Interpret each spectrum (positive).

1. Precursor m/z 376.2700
m/z 60.0453 (20) = C2H6NO+;
m/z 81.0706 (6) = C6H9+;
m/z 83.0863 (3) = C6H11+;
m/z 88.0401 (10) = C3H6NO2+;
m/z 95.0862 (6) = C7H11+;
m/z 106.0505 (100) = C3H8NO3+;
m/z 109.1017 (4) = C8H13+;
m/z 217.1956 (5);
m/z 322.2385 (5);
m/z 340.2495 (21) = C19H34NO4+ loss of 2 H2O
Interpretation: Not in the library, but it fragments like 3-hydroxyhexadecanoyl serine (CCCCCCCCCCCCCC(O)CC(=O)NC(CO)C(=O)O) offset by +15.9949 = +O. Likely C19H37NO6, observed as [M+H]+. Likely change: an extra oxygen (hydroxylated or oxidized form). The scaffold is a hypothesis. RT = 12.5 min

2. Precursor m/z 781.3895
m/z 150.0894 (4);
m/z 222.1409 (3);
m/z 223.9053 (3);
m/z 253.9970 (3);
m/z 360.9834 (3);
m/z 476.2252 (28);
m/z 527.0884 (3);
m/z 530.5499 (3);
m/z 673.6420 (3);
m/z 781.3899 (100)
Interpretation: No annotation. RT = 13.1 min

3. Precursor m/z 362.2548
m/z 60.0453 (21) = C2H6NO+;
m/z 67.0550 (4) = C5H7+;
m/z 81.0707 (5) = C6H9+;
m/z 88.0401 (8) = C3H6NO2+;
m/z 95.0862 (5) = C7H11+;
m/z 106.0505 (100) = C3H8NO3+;
m/z 109.1018 (6) = C8H13+;
m/z 203.1800 (8);
m/z 221.1907 (5) = C15H25O+;
m/z 326.2332 (17) = C18H32NO4+ loss of 2 H2O
Interpretation: Level 3: related to the [M+H]+ ion of 3-hydroxyhexadecanoyl serine, CCCCCCCCCCCCCC(O)CC(=O)NC(CO)C(=O)O, with +O -CH2 (+1.9793 Da). Likely C18H35NO6, observed as [M+H]+. The scaffold is a hypothesis. RT = 11.5 min

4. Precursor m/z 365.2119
m/z 67.0551 (33) = C5H7+;
m/z 81.0707 (34) = C6H9+;
m/z 95.0862 (36) = C7H11+;
m/z 105.0705 (41) = C8H9+;
m/z 117.0705 (34) = C9H9+;
m/z 129.0704 (32) = C10H9+;
m/z 131.0860 (37) = C10H11+;
m/z 145.0651 (55) = C10H9O+;
m/z 347.2014 (39) = C24H27O2+ loss of H2O;
m/z 365.2121 (100) = C24H29O3+ precursor
Interpretation: Composition C24H29O3+; not identified further. RT = 13.2 min

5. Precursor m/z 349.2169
m/z 81.0707 (17) = C6H9+;
m/z 129.0705 (18) = C10H9+;
m/z 155.0860 (21) = C12H11+;
m/z 167.0858 (19) = C13H11+;
m/z 181.1016 (26) = C14H13+;
m/z 183.1174 (19) = C14H15+;
m/z 209.1331 (19) = C16H17+;
m/z 237.1643 (17) = C18H21+;
m/z 238.1724 (25) = C18H22+•;
m/z 349.2171 (100) = C24H29O2+ precursor
Interpretation: Composition C24H29O2+; not identified further. RT = 13.3 min

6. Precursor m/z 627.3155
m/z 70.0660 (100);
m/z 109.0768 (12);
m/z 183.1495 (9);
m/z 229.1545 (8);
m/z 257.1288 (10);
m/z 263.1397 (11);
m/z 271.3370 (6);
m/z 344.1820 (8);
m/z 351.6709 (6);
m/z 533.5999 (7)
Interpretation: Unknown. RT = 11.5 min

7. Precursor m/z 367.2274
m/z 67.0552 (45) = C5H7+;
m/z 79.0551 (37) = C6H7+;
m/z 91.0550 (43) = C7H7+;
m/z 93.0706 (35) = C7H9+;
m/z 105.0706 (50) = C8H9+;
m/z 131.0860 (46) = C10H11+;
m/z 133.0652 (42) = C9H9O+;
m/z 145.1015 (36) = C11H13+;
m/z 349.2173 (73) = C24H29O2+ loss of H2O;
m/z 367.2279 (100) = C24H31O3+ precursor
Interpretation: Composition C24H31O3+; not identified further. RT = 13.5 min

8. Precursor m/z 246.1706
m/z 57.0708 (12) = C4H9+;
m/z 60.0453 (26) = C2H6NO+;
m/z 70.0661 (2);
m/z 71.0864 (15) = C5H11+;
m/z 81.0707 (6) = C6H9+;
m/z 88.0401 (11) = C3H6NO2+;
m/z 106.0505 (100) = C3H8NO3+;
m/z 123.1174 (4);
m/z 141.1278 (9) = C9H17O+;
m/z 246.1705 (3) = C12H24NO4+ precursor
Interpretation: Composition C12H24NO4+; not identified further. RT = 12.3 min

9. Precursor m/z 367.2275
m/z 67.0551 (31) = C5H7+;
m/z 81.0706 (35) = C6H9+;
m/z 91.0549 (30) = C7H7+;
m/z 95.0862 (37) = C7H11+;
m/z 105.0705 (33) = C8H9+;
m/z 117.0704 (33) = C9H9+;
m/z 131.0860 (50) = C10H11+;
m/z 213.1643 (30) = C16H21+;
m/z 349.2169 (51) = C24H29O2+ loss of H2O;
m/z 367.2276 (100) = C24H31O3+ precursor
Interpretation: Composition C24H31O3+; not identified further. RT = 13.1 min

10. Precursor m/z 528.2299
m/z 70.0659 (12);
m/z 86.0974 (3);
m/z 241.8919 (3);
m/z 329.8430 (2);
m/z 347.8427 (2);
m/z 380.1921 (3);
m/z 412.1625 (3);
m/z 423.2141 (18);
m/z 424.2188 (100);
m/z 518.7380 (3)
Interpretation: Not annotated. RT = 11.8 min

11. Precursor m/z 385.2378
m/z 67.0551 (60) = C5H7+;
m/z 81.0707 (76) = C6H9+;
m/z 91.0549 (50) = C7H7+;
m/z 93.0707 (50) = C7H9+;
m/z 97.1018 (100) = C7H13+;
m/z 105.0705 (57) = C8H9+;
m/z 117.0704 (70) = C9H9+;
m/z 129.0704 (58) = C10H9+;
m/z 131.0860 (96) = C10H11+;
m/z 385.2385 (52) = C24H33O4+ precursor
Interpretation: Composition C24H33O4+; not identified further. RT = 12.9 min

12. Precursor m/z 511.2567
m/z 70.0660 (28) = C4H8N+;
m/z 130.0654 (10) = C9H8N+;
m/z 227.1185 (67) = C14H15N2O+;
m/z 229.1553 (14) = C11H21N2O3+;
m/z 255.1135 (100) = C15H15N2O2+;
m/z 283.1084 (38) = C16H15N2O3+;
m/z 380.1612 (6) = C21H22N3O4+
Interpretation: C27H35N4O6+; most likely C27H34N4O6 as [M+H]+. No structure assigned. RT = 11.6 min

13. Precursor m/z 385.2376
m/z 55.0552 (18) = C4H7+;
m/z 81.0707 (29) = C6H9+;
m/z 97.1019 (100) = C7H13+;
m/z 117.0704 (25) = C9H9+;
m/z 125.0966 (15) = C8H13O+;
m/z 129.0704 (24) = C10H9+;
m/z 131.0860 (41) = C10H11+;
m/z 155.0860 (14) = C12H11+;
m/z 169.1017 (14) = C13H13+;
m/z 385.2383 (17) = C24H33O4+ precursor
Interpretation: Composition C24H33O4+; not identified further. RT = 13.3 min

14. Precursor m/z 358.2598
m/z 60.0453 (23) = C2H6NO+;
m/z 81.0707 (6) = C6H9+;
m/z 88.0401 (10) = C3H6NO2+;
m/z 90.0557 (5);
m/z 95.0863 (5) = C7H11+;
m/z 106.0506 (100) = C3H8NO3+;
m/z 109.1019 (4) = C8H13+;
m/z 217.1955 (4) = C16H25+;
m/z 322.2385 (6) = C19H32NO3+ loss of 2 H2O;
m/z 340.2494 (19) = C19H34NO4+ loss of H2O
Interpretation: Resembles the [M+H]+ spectrum of 3-hydroxyhexadecanoyl serine (CCCCCCCCCCCCCC(O)CC(=O)NC(CO)C(=O)O, m/z 360.2744); the precursor differs by -H2. So [M+H]+ of C19H35NO5. Most simply two fewer hydrogens (one more ring or double bond), position undetermined. RT = 12.3 min

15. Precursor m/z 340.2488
m/z 60.0453 (27) = C2H6NO+;
m/z 67.0551 (5) = C5H7+;
m/z 81.0706 (8) = C6H9+;
m/z 88.0401 (13) = C3H6NO2+;
m/z 90.0557 (5);
m/z 95.0862 (11) = C7H11+;
m/z 106.0505 (100) = C3H8NO3+;
m/z 109.1018 (6) = C8H13+;
m/z 322.2382 (5);
m/z 340.2500 (6) = C19H34NO4+ precursor
Interpretation: Level 3: related to FA 15:1 amide of serine, with +C (+12.0000 Da). Formula C19H33NO4, [M+H]+. Treat the relationship as a lead only. RT = 12.7 min

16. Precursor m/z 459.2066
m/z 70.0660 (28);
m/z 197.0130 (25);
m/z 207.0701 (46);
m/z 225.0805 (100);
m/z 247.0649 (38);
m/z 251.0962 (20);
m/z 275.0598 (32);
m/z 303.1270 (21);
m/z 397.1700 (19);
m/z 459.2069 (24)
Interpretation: No confident match or formula. RT = 12.0 min

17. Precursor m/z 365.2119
m/z 79.0551 (29) = C6H7+;
m/z 91.0550 (36) = C7H7+;
m/z 93.0706 (27) = C7H9+;
m/z 95.0863 (40) = C7H11+;
m/z 105.0706 (36) = C8H9+;
m/z 129.0704 (29) = C10H9+;
m/z 131.0860 (31) = C10H11+;
m/z 143.0859 (26) = C11H11+;
m/z 347.2014 (34) = C24H27O2+ loss of H2O;
m/z 365.2121 (100) = C24H29O3+ precursor
Interpretation: Composition C24H29O3+; not identified further. RT = 12.5 min

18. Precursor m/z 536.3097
m/z 70.0660 (78) = C4H8N+;
m/z 86.0972 (2);
m/z 98.0607 (4);
m/z 126.0555 (6) = C6H8NO2+;
m/z 167.1183 (2);
m/z 183.1134 (4) = C9H15N2O2+;
m/z 195.1135 (4) = C10H15N2O2+;
m/z 229.1553 (75) = C11H21N2O3+;
m/z 308.1612 (3);
m/z 326.2082 (100) = C16H28N3O4+
Interpretation: C26H42N5O7+; most likely C26H41N5O7 as [M+H]+. No structure assigned. Class: Polypeptides. RT = 11.3 min.
Candidates for C26H41N5O7 [M+H]+, with the chance of each: 8% CC(C)CC(NC(=O)C1CCCN1C(=O)C1CCCN1C(=O)C(NC(=O)C1CCC(=O)N1)C(C)C)C(=O)O (in silico) | 5% CCC(C)C(NC(=O)C1CCCN1C(=O)C1CCCN1C(=O)C(NC(=O)C1CCC(=O)N1)C(C)C)C(=O)O (in silico) | 87% not listed

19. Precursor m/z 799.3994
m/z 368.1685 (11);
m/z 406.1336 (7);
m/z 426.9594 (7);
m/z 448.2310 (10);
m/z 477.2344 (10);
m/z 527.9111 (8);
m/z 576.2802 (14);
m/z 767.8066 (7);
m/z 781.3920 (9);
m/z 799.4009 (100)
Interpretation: No annotation. RT = 12.5 min

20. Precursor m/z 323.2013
m/z 105.0705 (28) = C8H9+;
m/z 129.0703 (36) = C10H9+;
m/z 143.0860 (25) = C11H11+;
m/z 157.1016 (29) = C12H13+;
m/z 169.1018 (38) = C13H13+;
m/z 171.1173 (32) = C13H15+;
m/z 183.1175 (25) = C14H15+;
m/z 211.1487 (32) = C16H19+;
m/z 212.1565 (30) = C16H20+•;
m/z 323.2013 (100) = C22H27O2+ precursor
Interpretation: Composition C22H27O2+; not identified further. RT = 13.0 min

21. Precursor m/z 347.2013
m/z 79.0551 (14) = C6H7+;
m/z 105.0706 (16) = C8H9+;
m/z 129.0704 (17) = C10H9+;
m/z 157.1018 (17) = C12H13+;
m/z 193.1018 (17) = C15H13+;
m/z 207.1176 (17) = C16H15+;
m/z 216.1472 (19);
m/z 236.1564 (21) = C18H20+•;
m/z 329.1906 (18) = C24H25O+ loss of H2O;
m/z 347.2016 (100) = C24H27O2+ precursor
Interpretation: Composition C24H27O2+; not identified further. RT = 12.6 min

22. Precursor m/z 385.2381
m/z 67.0551 (100) = C5H7+;
m/z 81.0706 (90) = C6H9+;
m/z 91.0550 (73) = C7H7+;
m/z 93.0706 (68) = C7H9+;
m/z 105.0705 (92) = C8H9+;
m/z 107.0861 (67) = C8H11+;
m/z 109.1018 (89) = C8H13+;
m/z 129.0704 (70) = C10H9+;
m/z 131.0860 (84) = C10H11+;
m/z 133.1016 (80) = C10H13+
Interpretation: Composition C24H33O4+; not identified further. RT = 12.4 min.
Candidates for C24H34O5 [M+H-H2O]+, with the chance of each: 9% macrolactin F, CC1CCCC=CCCC(=O)CC(O)CC=CC=CC(O)CC=CC=CC(=O)O1 | 5% CCC1CCCC(O)C(C)C(=O)C=CC=CCC(O)CC=CC=CC=CC(=O)O1 | 86% not listed

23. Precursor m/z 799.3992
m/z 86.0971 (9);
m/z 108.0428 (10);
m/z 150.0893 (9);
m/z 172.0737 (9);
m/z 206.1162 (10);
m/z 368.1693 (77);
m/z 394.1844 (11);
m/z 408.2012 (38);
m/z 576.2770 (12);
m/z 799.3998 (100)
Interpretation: Unassigned. RT = 12.1 min

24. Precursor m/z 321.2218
m/z 81.0707 (6) = C6H9+;
m/z 93.0705 (5) = C7H9+;
m/z 155.0862 (6) = C12H11+;
m/z 167.0860 (8) = C13H11+;
m/z 181.1017 (7) = C14H13+;
m/z 207.1176 (6) = C16H15+;
m/z 225.1281 (9) = C16H17O+ loss of C7H12;
m/z 263.1804 (8) = C20H23+ loss of C3H6O;
m/z 303.2114 (24) = C23H27+ loss of H2O;
m/z 321.2220 (100) = C23H29O+ precursor
Interpretation: Tentative composition C23H29O+. This ion alone may not settle the call. RT = 13.5 min

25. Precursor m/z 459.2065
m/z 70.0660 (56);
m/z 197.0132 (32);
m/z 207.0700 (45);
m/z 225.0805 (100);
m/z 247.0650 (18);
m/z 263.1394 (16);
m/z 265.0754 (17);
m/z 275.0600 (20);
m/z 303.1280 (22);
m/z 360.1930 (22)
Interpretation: No confident match or formula. RT = 11.6 min

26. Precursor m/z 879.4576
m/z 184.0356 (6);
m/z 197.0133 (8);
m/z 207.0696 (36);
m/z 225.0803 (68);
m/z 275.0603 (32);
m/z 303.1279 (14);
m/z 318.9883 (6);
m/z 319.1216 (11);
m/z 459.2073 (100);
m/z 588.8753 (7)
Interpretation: No annotation. RT = 12.1 min

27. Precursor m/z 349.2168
m/z 105.0706 (19) = C8H9+;
m/z 129.0703 (22) = C10H9+;
m/z 155.0860 (22) = C12H11+;
m/z 167.0859 (18) = C13H11+;
m/z 181.1016 (24) = C14H13+;
m/z 195.1175 (18) = C15H15+;
m/z 209.1332 (17) = C16H17+;
m/z 237.1643 (19) = C18H21+;
m/z 238.1720 (27) = C18H22+•;
m/z 349.2169 (100) = C24H29O2+ precursor
Interpretation: Composition C24H29O2+; not identified further. RT = 13.0 min

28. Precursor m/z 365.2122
m/z 79.0551 (34) = C6H7+;
m/z 81.0707 (33) = C6H9+;
m/z 91.0551 (29) = C7H7+;
m/z 93.0706 (28) = C7H9+;
m/z 105.0707 (33) = C8H9+;
m/z 129.0705 (32) = C10H9+;
m/z 131.0860 (31) = C10H11+;
m/z 143.0861 (27) = C11H11+;
m/z 347.2017 (36) = C24H27O2+ loss of H2O;
m/z 365.2121 (100) = C24H29O3+ precursor
Interpretation: Composition C24H29O3+; not identified further. RT = 12.1 min

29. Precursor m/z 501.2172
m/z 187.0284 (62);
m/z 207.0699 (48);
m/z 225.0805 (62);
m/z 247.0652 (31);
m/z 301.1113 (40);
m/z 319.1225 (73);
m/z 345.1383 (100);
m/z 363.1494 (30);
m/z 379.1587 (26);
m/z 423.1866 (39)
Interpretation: No annotation. RT = 13.1 min

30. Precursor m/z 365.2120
m/z 79.0550 (35) = C6H7+;
m/z 81.0706 (31) = C6H9+;
m/z 91.0550 (30) = C7H7+;
m/z 95.0863 (41) = C7H11+;
m/z 105.0704 (33) = C8H9+;
m/z 129.0704 (34) = C10H9+;
m/z 131.0860 (40) = C10H11+;
m/z 169.1017 (31) = C13H13+;
m/z 347.2014 (39) = C24H27O2+ loss of H2O;
m/z 365.2118 (100) = C24H29O3+ precursor
Interpretation: Composition C24H29O3+; not identified further. RT = 12.8 min

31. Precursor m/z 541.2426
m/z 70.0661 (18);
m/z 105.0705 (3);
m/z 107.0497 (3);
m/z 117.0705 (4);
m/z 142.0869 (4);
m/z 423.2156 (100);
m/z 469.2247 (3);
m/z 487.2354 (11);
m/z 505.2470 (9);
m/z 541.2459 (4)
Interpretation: No confident match or formula. RT = 11.9 min

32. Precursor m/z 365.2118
m/z 79.0550 (69) = C6H7+;
m/z 93.0706 (83) = C7H9+;
m/z 105.0705 (53) = C8H9+;
m/z 107.0498 (66) = C7H7O+;
m/z 117.0704 (55) = C9H9+;
m/z 129.0704 (57) = C10H9+;
m/z 131.0860 (60) = C10H11+;
m/z 145.0653 (60) = C10H9O+;
m/z 183.0811 (57) = C13H11O+;
m/z 365.2119 (100) = C24H29O3+ precursor
Interpretation: Composition C24H29O3+; not identified further. RT = 13.5 min

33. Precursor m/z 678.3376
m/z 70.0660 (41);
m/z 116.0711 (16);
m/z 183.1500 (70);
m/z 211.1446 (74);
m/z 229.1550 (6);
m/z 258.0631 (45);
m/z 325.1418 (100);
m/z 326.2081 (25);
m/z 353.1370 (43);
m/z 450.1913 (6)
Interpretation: Not annotated. RT = 12.8 min

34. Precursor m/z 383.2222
m/z 79.0551 (63) = C6H7+;
m/z 81.0707 (76) = C6H9+;
m/z 91.0549 (70) = C7H7+;
m/z 93.0706 (57) = C7H9+;
m/z 105.0705 (75) = C8H9+;
m/z 117.0705 (61) = C9H9+;
m/z 129.0704 (54) = C10H9+;
m/z 131.0860 (81) = C10H11+;
m/z 365.2121 (72) = C24H29O3+ loss of H2O;
m/z 383.2223 (100) = C24H31O4+ precursor
Interpretation: Composition C24H31O4+; not identified further. RT = 12.9 min

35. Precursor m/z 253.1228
m/z 129.0704 (17) = C10H9+;
m/z 167.0860 (50) = C13H11+ loss of C4H6O2;
m/z 168.0941 (15) = C13H12+•;
m/z 169.1018 (23) = C13H13+ loss of C4H4O2;
m/z 179.0863 (15) = C14H11+ loss of C3H6O2;
m/z 193.1016 (16) = C15H13+ loss of C2H4O2;
m/z 207.1174 (100) = C16H15+ loss of CH2O2;
m/z 235.1124 (41) = C17H15O+ loss of H2O;
m/z 239.0954 (15);
m/z 253.1230 (99) = C17H17O2+ precursor
Interpretation: Composition C17H17O2+; not identified further. RT = 13.5 min

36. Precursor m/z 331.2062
m/z 207.1176 (6) = C16H15+;
m/z 219.1173 (5) = C17H15+;
m/z 221.1329 (4) = C17H17+;
m/z 235.1490 (4) = C18H19+ loss of C6H8O;
m/z 237.1646 (4) = C18H21+ loss of C6H6O;
m/z 247.1487 (4) = C19H19+ loss of C5H8O;
m/z 275.1438 (6) = C20H19O+ loss of C4H8;
m/z 303.2115 (10) = C23H27+ loss of CO;
m/z 313.1959 (11) = C24H25+ loss of H2O;
m/z 331.2065 (100) = C24H27O+ precursor
Interpretation: Tentative composition C24H27O+. RT = 13.5 min

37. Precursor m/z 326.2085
m/z 60.0453 (25) = C2H6NO+;
m/z 70.0660 (14) = C4H8N+;
m/z 81.0706 (10) = C6H9+;
m/z 88.0400 (14) = C3H6NO2+;
m/z 95.0863 (13) = C7H11+;
m/z 106.0505 (100) = C3H8NO3+;
m/z 109.1019 (9) = C8H13+;
m/z 203.1797 (10) = C15H23+;
m/z 221.1906 (6) = C15H25O+;
m/z 229.1553 (12) = C11H21N2O3+ loss of C5H7NO
Interpretation: C16H28N3O4+; most likely C16H27N3O4 as [M+H]+. No structure assigned. Class: Polypeptides. RT = 11.5 min

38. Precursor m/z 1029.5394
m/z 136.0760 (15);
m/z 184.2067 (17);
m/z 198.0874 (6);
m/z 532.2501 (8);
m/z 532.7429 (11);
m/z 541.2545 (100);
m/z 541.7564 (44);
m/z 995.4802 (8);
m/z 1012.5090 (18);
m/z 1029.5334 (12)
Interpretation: Not annotated. RT = 13.4 min

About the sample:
Organism: Bacillus amyloliquefaciens
MS platform: Q Exactive
Preparation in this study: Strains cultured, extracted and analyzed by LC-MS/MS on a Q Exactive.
Strain: GZYCT-4
Dataset: Tiny Earth JGI strains Batch 1
